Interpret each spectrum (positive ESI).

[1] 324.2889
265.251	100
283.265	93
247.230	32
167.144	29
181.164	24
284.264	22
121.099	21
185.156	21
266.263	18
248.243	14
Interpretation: The ion is C20H38NO2+. Retention 7.8 min.
Peak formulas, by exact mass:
167.144 = C11H19O+
265.251 = C18H33O+ (loss of C2H5NO)
283.265 = C18H35O2+ (loss of C2H3N)

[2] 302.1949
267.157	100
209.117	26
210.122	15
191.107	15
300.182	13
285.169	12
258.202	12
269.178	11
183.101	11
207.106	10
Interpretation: The ion is C15H28NO5+. Retention 3.1 min.
Peak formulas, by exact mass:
183.101 = C10H15O3+
191.107 = C12H15O2+
209.117 = C12H17O3+ (loss of C3H11NO2)
267.157 = C15H23O4+ (loss of H2O + NH3)
285.169 = C15H25O5+ (loss of NH3)

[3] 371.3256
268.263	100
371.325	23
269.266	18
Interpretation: The ion is C21H43N2O3+. Retention 5.2 min.
Peak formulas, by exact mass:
268.263 = C17H34NO+
371.325 = precursor

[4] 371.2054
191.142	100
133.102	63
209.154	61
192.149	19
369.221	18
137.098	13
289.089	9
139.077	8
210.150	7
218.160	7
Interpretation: The ion is C19H31O7+. Retention 3.0 min.
Peak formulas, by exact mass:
133.102 = C10H13+
191.142 = C13H19O+
209.154 = C13H21O2+

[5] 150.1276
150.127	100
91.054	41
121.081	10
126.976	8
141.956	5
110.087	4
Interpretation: The ion is C10H16N+. Retention 9.9 min.
Peak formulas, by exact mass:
91.054 = C7H7+ (loss of C3H9N)
150.127 = precursor

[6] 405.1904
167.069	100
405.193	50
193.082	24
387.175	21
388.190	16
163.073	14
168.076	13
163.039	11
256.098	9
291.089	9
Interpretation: The ion is C22H29O7+. Possibly formed in the source. Retention 3.0 min.
Peak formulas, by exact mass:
163.039 = C9H7O3+
167.069 = C9H11O3+
405.193 = precursor

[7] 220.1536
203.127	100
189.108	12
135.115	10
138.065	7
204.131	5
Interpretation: The ion is C10H22NO4+. Retention 3.9 min.
Peak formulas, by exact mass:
203.127 = C10H19O4+ (loss of NH3)

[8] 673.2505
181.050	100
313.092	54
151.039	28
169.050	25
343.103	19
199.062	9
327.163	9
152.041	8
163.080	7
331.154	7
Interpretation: Likely formula C34H40O14 ([M+H]+, ion C34H41O14+). Retention 3.5 min.
Peak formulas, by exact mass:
151.039 = C8H7O3+
169.050 = C8H9O4+
181.050 = C9H9O4+
313.092 = C14H17O8+
327.163 = C13H27O9+
331.154 = C19H23O5+
343.103 = C15H19O9+
Ranked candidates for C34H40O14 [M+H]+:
COc1cc(C(=O)OCC2OC(OCC3c4cc(CCCO)cc(OC)c4OC3c3ccc(O)c(OC)c3)C(O)C(O)C2O)ccc1O (in silico): 10%
COc1cc(OC2OC(COC(=O)c3ccc(O)c(OC)c3)C(O)C(O)C2O)cc(C2Oc3c(OC)cc(CCCO)cc3C2CO)c1: 6%
Saccharumoside A, COc1cc(C(=O)OCC2OC(Oc3ccc(C4Oc5c(OC)cc(CCCO)cc5C4CO)cc3OC)C(O)C(O)C2O)ccc1O: 3%
other: 81%

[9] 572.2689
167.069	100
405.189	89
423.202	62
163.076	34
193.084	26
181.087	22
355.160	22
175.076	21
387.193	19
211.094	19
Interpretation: The ion is C27H42NO12+. Retention 3.0 min.
Peak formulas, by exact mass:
163.076 = C10H11O2+
167.069 = C9H11O3+
175.076 = C11H11O2+
193.084 = C11H13O3+
211.094 = C11H15O4+
355.160 = C14H27O10+
405.189 = C22H29O7+
423.202 = C22H31O8+

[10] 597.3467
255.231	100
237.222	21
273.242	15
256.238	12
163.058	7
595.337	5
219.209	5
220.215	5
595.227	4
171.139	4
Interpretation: Likely formula C28H52O13 ([M+H]+, ion C28H53O13+). Retention 4.4 min.
Peak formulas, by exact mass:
219.209 = C16H27+
237.222 = C16H29O+
255.231 = C16H31O2+
273.242 = C16H33O3+

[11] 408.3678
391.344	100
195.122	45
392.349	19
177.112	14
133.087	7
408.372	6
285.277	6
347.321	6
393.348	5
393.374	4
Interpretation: The ion is C22H50NO5+. This ion alone may not settle the call. Retention 7.4 min.
Peak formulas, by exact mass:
195.122 = C8H19O5+
391.344 = C22H47O5+ (loss of NH3)
408.372 = precursor

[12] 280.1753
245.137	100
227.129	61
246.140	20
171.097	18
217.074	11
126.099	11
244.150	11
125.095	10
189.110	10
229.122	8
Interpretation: The ion is C12H26NO6+. This ion alone may not settle the call. Retention 3.0 min.
Peak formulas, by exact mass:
125.095 = C8H13O+
227.129 = C12H19O4+ (loss of 2 H2O + NH3)
245.137 = C12H21O5+ (loss of H2O + NH3)

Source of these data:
Sample origin: Homo sapiens
MS platform: maXis
Preparation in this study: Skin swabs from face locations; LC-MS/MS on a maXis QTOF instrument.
Sample metadata: treatment: Colgate facial cleanser; material: facial skin swab; time: day 1, 4 hours after first use
Dataset: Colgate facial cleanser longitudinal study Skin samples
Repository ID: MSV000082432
